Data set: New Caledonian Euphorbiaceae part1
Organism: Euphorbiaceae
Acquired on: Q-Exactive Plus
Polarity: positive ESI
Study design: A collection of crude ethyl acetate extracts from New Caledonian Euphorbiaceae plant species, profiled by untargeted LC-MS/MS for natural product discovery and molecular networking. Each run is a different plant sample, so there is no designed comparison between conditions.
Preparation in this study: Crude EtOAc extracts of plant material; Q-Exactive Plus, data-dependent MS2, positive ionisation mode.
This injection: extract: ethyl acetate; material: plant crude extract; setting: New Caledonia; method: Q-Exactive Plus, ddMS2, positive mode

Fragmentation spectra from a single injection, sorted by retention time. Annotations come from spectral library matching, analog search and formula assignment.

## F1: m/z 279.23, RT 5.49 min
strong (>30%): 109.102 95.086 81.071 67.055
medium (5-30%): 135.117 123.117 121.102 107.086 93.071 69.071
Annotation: C18H32O3, seen as [M+H-H2O]+: FA 18:2;O. The places of the oxygens and of any double bond are not determined.
Peak formulas, by exact mass: m/z 67.055 C5H7+ | m/z 69.071 C5H9+ | m/z 81.071 C6H9+ | m/z 93.071 C7H9+ | m/z 95.086 C7H11+ | m/z 107.086 C8H11+ | m/z 109.102 C8H13+

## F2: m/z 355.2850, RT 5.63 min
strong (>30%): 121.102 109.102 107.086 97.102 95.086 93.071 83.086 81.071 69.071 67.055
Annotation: Level 3: C21H38O4 | [M+H]+ | MG 18:2 or isomer.
Peak formulas, by exact mass: m/z 81.071 C6H9+ | m/z 83.086 C6H11+ | m/z 93.071 C7H9+ | m/z 95.086 C7H11+ | m/z 97.102 C7H13+ | m/z 107.086 C8H11+ | m/z 109.102 C8H13+

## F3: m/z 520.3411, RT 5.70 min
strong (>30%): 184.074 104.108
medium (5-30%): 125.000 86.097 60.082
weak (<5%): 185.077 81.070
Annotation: Level 3: LPC 18:2 | C26H50NO7P | [M+H]+. Double-bond position and branching are not determined.
Peak formulas, by exact mass: m/z 60.082 C3H10N+ | m/z 86.097 C5H12N+ | m/z 104.108 C5H14NO+ | m/z 125.000 C2H6O4P+ | m/z 184.074 C5H15NO4P+

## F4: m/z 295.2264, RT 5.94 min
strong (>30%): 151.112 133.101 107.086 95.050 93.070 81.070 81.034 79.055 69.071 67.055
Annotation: C18H30O3, seen as [M+H]+: FA 18:3;O. The places of the oxygens and of any double bond are not determined.
Peak formulas, by exact mass: m/z 67.055 C5H7+ | m/z 69.071 C5H9+ | m/z 79.055 C6H7+ | m/z 81.034 C5H5O+ | m/z 81.070 C6H9+ | m/z 93.070 C7H9+ | m/z 95.050 C6H7O+ | m/z 107.086 C8H11+ | m/z 151.112 C10H15O+

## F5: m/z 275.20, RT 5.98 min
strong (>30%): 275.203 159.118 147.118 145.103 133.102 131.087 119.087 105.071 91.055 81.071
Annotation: Lipid FA 18:4;O (C18H28O3, [M+H-H2O]+), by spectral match.
Peak formulas, by exact mass: m/z 81.071 C6H9+ | m/z 91.055 C7H7+ | m/z 105.071 C8H9+ | m/z 119.087 C9H11+ | m/z 131.087 C10H11+ | m/z 275.203 C18H27O2+ (precursor)

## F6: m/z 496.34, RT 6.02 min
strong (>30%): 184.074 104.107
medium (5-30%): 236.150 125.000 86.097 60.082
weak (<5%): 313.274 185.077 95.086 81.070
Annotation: LPC 16:0, C24H50NO7P, [M+H]+; lysophosphatidylcholine by its class-specific fragments. The spectrum gives chain length, not branching or attachment site.
Peak formulas, by exact mass: m/z 60.082 C3H10N+ | m/z 86.097 C5H12N+ | m/z 104.107 C5H14NO+ | m/z 125.000 C2H6O4P+ | m/z 184.074 C5H15NO4P+

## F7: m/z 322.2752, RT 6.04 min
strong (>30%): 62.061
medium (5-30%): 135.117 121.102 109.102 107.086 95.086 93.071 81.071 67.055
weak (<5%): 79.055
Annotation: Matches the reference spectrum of NAE 18:3: C20H35NO2, ion [M+H]+. Double-bond position and branching are not determined.
Peak formulas, by exact mass: m/z 62.061 C2H8NO+ | m/z 67.055 C5H7+ | m/z 79.055 C6H7+ | m/z 81.071 C6H9+ | m/z 93.071 C7H9+ | m/z 95.086 C7H11+ | m/z 107.086 C8H11+ | m/z 109.102 C8H13+

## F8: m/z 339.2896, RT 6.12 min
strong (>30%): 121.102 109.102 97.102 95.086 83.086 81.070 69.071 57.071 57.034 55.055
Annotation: [M+H-H2O]+ of MG 18:1, C21H40O4; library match, given at the level the spectrum supports. The chain is known only by its carbons and double bonds.
Peak formulas, by exact mass: m/z 55.055 C4H7+ | m/z 57.034 C3H5O+ | m/z 57.071 C4H9+ | m/z 69.071 C5H9+ | m/z 81.070 C6H9+ | m/z 83.086 C6H11+ | m/z 95.086 C7H11+ | m/z 97.102 C7H13+ | m/z 109.102 C8H13+

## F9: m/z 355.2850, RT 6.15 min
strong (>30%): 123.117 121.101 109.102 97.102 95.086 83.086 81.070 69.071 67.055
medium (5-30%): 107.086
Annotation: Tentative: MG 18:2 (C21H38O4, [M+H]+).
Peak formulas, by exact mass: m/z 81.070 C6H9+ | m/z 83.086 C6H11+ | m/z 95.086 C7H11+ | m/z 97.102 C7H13+ | m/z 107.086 C8H11+ | m/z 109.102 C8H13+

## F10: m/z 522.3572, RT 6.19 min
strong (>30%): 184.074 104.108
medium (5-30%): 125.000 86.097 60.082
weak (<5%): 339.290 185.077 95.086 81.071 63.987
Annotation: [M+H]+ of LPC 18:1, C26H52NO7P (rule-based lipid annotation).
Peak formulas, by exact mass: m/z 60.082 C3H10N+ | m/z 86.097 C5H12N+ | m/z 104.108 C5H14NO+ | m/z 125.000 C2H6O4P+ | m/z 184.074 C5H15NO4P+

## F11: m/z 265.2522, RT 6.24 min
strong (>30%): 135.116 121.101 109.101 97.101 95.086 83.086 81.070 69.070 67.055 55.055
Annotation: C18H34O2, seen as [M+H-H2O]+: FA 18:1.
Peak formulas, by exact mass: m/z 55.055 C4H7+ | m/z 67.055 C5H7+ | m/z 69.070 C5H9+ | m/z 81.070 C6H9+ | m/z 83.086 C6H11+ | m/z 95.086 C7H11+ | m/z 97.101 C7H13+ | m/z 109.101 C8H13+

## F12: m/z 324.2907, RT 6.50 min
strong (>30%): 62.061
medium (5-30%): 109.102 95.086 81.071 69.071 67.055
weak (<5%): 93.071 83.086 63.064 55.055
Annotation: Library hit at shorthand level: NAE 18:2 | C20H37NO2 | [M+H]+.
Peak formulas, by exact mass: m/z 55.055 C4H7+ | m/z 62.061 C2H8NO+ | m/z 67.055 C5H7+ | m/z 69.071 C5H9+ | m/z 81.071 C6H9+ | m/z 83.086 C6H11+ | m/z 93.071 C7H9+ | m/z 95.086 C7H11+ | m/z 109.102 C8H13+

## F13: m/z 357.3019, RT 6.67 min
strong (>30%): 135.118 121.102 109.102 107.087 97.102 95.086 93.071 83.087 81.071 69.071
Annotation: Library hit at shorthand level: MG 18:1 | C21H40O4 | [M+H]+. The chain is known only by its carbons and double bonds.
Peak formulas, by exact mass: m/z 69.071 C5H9+ | m/z 81.071 C6H9+ | m/z 83.087 C6H11+ | m/z 93.071 C7H9+ | m/z 95.086 C7H11+ | m/z 97.102 C7H13+ | m/z 107.087 C8H11+ | m/z 109.102 C8H13+

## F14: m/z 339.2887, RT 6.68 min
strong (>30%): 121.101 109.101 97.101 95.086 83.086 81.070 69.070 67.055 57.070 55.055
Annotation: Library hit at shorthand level: MG 18:1 | C21H40O4 | [M+H-H2O]+.
Peak formulas, by exact mass: m/z 55.055 C4H7+ | m/z 57.070 C4H9+ | m/z 67.055 C5H7+ | m/z 69.070 C5H9+ | m/z 81.070 C6H9+ | m/z 83.086 C6H11+ | m/z 95.086 C7H11+ | m/z 97.101 C7H13+ | m/z 109.101 C8H13+

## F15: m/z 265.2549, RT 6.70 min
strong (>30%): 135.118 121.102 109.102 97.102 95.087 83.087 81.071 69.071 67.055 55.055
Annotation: C18H34O2, seen as [M+H-H2O]+: FA 18:1.
Peak formulas, by exact mass: m/z 55.055 C4H7+ | m/z 67.055 C5H7+ | m/z 69.071 C5H9+ | m/z 81.071 C6H9+ | m/z 83.087 C6H11+ | m/z 95.087 C7H11+ | m/z 97.102 C7H13+ | m/z 109.102 C8H13+

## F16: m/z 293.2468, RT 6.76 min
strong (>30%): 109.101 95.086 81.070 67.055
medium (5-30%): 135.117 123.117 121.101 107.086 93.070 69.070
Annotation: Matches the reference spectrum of FA 18:3 methyl ester: C19H32O2, ion [M+H]+.
Peak formulas, by exact mass: m/z 67.055 C5H7+ | m/z 69.070 C5H9+ | m/z 81.070 C6H9+ | m/z 93.070 C7H9+ | m/z 95.086 C7H11+ | m/z 107.086 C8H11+ | m/z 109.101 C8H13+

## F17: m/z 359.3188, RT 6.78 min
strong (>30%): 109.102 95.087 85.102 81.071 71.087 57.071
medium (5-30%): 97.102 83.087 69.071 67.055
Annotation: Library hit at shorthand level: MG 18:0 | C21H42O4 | [M+H]+.
Peak formulas, by exact mass: m/z 57.071 C4H9+ | m/z 67.055 C5H7+ | m/z 69.071 C5H9+ | m/z 71.087 C5H11+ | m/z 81.071 C6H9+ | m/z 83.087 C6H11+ | m/z 85.102 C6H13+ | m/z 95.087 C7H11+ | m/z 97.102 C7H13+ | m/z 109.102 C8H13+

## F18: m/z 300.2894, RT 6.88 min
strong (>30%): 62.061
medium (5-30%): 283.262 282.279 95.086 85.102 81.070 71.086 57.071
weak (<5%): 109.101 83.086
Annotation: C18H37NO2, seen as [M+H]+. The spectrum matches Palmitoylethanolamide, CCCCCCCCCCCCCCCC(=O)NCCO (MSI level 2). Chain isomers are possible.
Peak formulas, by exact mass: m/z 57.071 C4H9+ | m/z 62.061 C2H8NO+ | m/z 71.086 C5H11+ | m/z 81.070 C6H9+ | m/z 83.086 C6H11+ | m/z 85.102 C6H13+ | m/z 95.086 C7H11+ | m/z 109.101 C8H13+ | m/z 282.279 C18H36NO+ (loss of H2O) | m/z 283.262 C18H35O2+ (loss of NH3)

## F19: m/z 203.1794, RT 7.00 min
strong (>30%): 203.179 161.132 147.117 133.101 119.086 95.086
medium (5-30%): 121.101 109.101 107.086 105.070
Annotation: Unknown.

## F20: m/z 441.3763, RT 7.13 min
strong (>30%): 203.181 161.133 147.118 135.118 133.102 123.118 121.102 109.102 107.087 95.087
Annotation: C30H48O2, [M+H]+: 22-Hydoxy-2-hopen-1-one or an isomer (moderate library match). C1CC2C3(C)CCC(C(C)(C)O)C3CCC2(C)C2(C)CCC3C(C)(C)C=CC(=O)C3(C)C12.
Peak formulas, by exact mass: m/z 95.087 C7H11+ | m/z 107.087 C8H11+ | m/z 109.102 C8H13+ | m/z 161.133 C12H17+ | m/z 203.181 C15H23+
